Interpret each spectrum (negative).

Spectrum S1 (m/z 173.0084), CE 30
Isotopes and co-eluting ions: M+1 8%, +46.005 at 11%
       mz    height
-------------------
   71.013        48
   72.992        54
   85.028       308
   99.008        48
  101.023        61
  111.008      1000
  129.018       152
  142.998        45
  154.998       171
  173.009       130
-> Ion formula C6H5O6-; adduct and structure open. May be an in-source fragment. Estimated probability 1.00. tR 7.9 min.
Peak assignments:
71.013 C3H3O2-
72.992 C2HO3-
85.028 C4H5O2- (loss of C2O4)
99.008 C4H3O3- (loss of C2H2O3)
101.023 C4H5O3- (loss of C2O3)
111.008 C5H3O3- (loss of CH2O3)
129.018 C5H5O4- (loss of CO2)
142.998 C5H3O5- (loss of CH2O)
173.009 precursor

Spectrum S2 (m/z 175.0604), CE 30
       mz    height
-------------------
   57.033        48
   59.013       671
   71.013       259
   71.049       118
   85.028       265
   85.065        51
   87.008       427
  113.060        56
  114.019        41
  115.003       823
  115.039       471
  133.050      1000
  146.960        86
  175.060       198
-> Ion formula C7H11O5-; adduct and structure open. Estimated probability 0.91. tR 7.8 min.
Peak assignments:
57.033 C3H5O-
59.013 C2H3O2-
71.013 C3H3O2-
71.049 C4H7O-
85.028 C4H5O2- (loss of C3H6O3)
85.065 C5H9O- (loss of C2H2O4)
87.008 C3H3O3- (loss of C4H8O2)
113.060 C6H9O2- (loss of CH2O3)
115.003 C4H3O4- (loss of C3H8O)
115.039 C5H7O3- (loss of C2H4O2)
133.050 C5H9O4- (loss of C2H2O)
175.060 precursor

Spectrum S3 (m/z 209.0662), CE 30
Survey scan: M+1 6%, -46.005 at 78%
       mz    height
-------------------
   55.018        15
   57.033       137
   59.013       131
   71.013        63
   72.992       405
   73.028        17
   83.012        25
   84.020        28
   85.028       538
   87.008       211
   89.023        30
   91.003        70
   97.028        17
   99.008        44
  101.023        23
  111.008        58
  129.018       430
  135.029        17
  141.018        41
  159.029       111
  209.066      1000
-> Ion formula C7H13O7-; adduct and structure open. Estimated probability 1.00. tR 7.9 min.
Peak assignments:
57.033 C3H5O-
59.013 C2H3O2-
71.013 C3H3O2-
72.992 C2HO3-
83.012 C4H3O2-
85.028 C4H5O2-
87.008 C3H3O3-
89.023 C3H5O3-
91.003 C2H3O4-
99.008 C4H3O3-
101.023 C4H5O3-
111.008 C5H3O3- (loss of C2H10O4)
129.018 C5H5O4- (loss of C2H8O3)
141.018 C6H5O4- (loss of CH8O3)
159.029 C6H7O5- (loss of CH6O2)
209.066 precursor

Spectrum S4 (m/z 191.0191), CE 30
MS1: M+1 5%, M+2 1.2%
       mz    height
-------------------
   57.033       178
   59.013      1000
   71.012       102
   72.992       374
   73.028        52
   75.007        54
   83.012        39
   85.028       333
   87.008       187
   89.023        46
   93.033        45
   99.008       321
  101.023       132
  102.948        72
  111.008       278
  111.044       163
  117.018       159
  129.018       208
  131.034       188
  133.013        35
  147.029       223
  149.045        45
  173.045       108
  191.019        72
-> Best ion formula, uncertain: C6H7O7-. Estimated probability 0.69. tR 7.8 min.
Peak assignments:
57.033 C3H5O-
59.013 C2H3O2-
71.012 C3H3O2-
72.992 C2HO3-
73.028 C3H5O2-
75.007 C2H3O3-
85.028 C4H5O2-
87.008 C3H3O3-
89.023 C3H5O3-
99.008 C4H3O3- (loss of C2H4O4)
101.023 C4H5O3- (loss of C2H2O4)
111.008 C5H3O3- (loss of CH4O4)
117.018 C4H5O4- (loss of C2H2O3)
129.018 C5H5O4- (loss of CH2O3)
147.029 C5H7O5- (loss of CO2)
191.019 precursor
Chance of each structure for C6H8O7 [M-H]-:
O=CC(O)C(O)C(=O)C(O)C(=O)O (in silico) 13%
Glucaro-1,4-lactone, O=C1OC(C(O)C(=O)O)C(O)C1O 3%
galactaro-1,5-lactone, O=C1OC(C(=O)O)C(O)C(O)C1O 3%
other 81%

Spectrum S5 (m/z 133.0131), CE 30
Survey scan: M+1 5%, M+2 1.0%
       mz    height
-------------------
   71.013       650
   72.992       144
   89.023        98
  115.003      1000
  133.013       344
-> Ion formula C4H5O5-; adduct and structure open. Estimated probability 0.92. tR 7.9 min.
Peak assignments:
71.013 C3H3O2- (loss of CH2O3)
72.992 C2HO3- (loss of C2H4O2)
89.023 C3H5O3- (loss of CO2)
115.003 C4H3O4- (loss of H2O)
133.013 precursor

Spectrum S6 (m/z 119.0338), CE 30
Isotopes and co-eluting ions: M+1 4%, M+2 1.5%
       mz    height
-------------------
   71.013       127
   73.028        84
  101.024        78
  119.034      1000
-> Ion formula C4H7O4-; adduct and structure open. Estimated probability 0.92. tR 7.8 min.
Peak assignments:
71.013 C3H3O2- (loss of CH4O2)
73.028 C3H5O2- (loss of CH2O2)
101.024 C4H5O3- (loss of H2O)
119.034 precursor

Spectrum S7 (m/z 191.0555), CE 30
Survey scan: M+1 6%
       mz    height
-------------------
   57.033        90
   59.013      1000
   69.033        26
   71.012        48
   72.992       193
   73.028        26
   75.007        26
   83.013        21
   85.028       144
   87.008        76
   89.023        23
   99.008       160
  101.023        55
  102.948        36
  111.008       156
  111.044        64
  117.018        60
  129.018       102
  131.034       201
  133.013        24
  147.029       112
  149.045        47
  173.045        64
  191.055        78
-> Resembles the [M-H-H2O]- spectrum of Gluconic acid (O=C(O)C(O)C(O)C(O)C(O)CO, m/z 177.0405); the precursor differs by +CH2. That gives C7H11O6-. Treat the relationship as a lead only. tR 7.9 min.
Peak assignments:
57.033 C3H5O-
59.013 C2H3O2-
69.033 C4H5O-
71.012 C3H3O2-
72.992 C2HO3-
73.028 C3H5O2-
75.007 C2H3O3-
83.013 C4H3O2-
85.028 C4H5O2-
87.008 C3H3O3-
89.023 C3H5O3-
99.008 C4H3O3- (loss of C3H8O3)
101.023 C4H5O3- (loss of C3H6O3)
111.008 C5H3O3- (loss of C2H8O3)
111.044 C6H7O2- (loss of CH4O4)
117.018 C4H5O4- (loss of C3H6O2)
129.018 C5H5O4- (loss of C2H6O2)
131.034 C5H7O4- (loss of C2H4O2)
149.045 C5H9O5- (loss of C2H2O)
173.045 C7H9O5- (loss of H2O)
191.055 precursor

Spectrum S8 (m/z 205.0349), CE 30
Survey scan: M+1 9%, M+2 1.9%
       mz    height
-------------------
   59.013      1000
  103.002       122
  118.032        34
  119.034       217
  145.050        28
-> Ion C7H9O7-, likely [M-H]- of C7H10O7; structure open. Estimated probability 0.94. tR 7.8 min.
Peak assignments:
59.013 C2H3O2-
103.002 C3H3O4-
119.034 C4H7O4- (loss of C3H2O3)

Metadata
Sample origin: Arabidopsis thaliana
MS platform: Thermo Q Exactive HF hybrid Orbitrap
Sample: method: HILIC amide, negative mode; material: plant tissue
Study: Arabidopsis Nit1 knockout metabolomics
Accession: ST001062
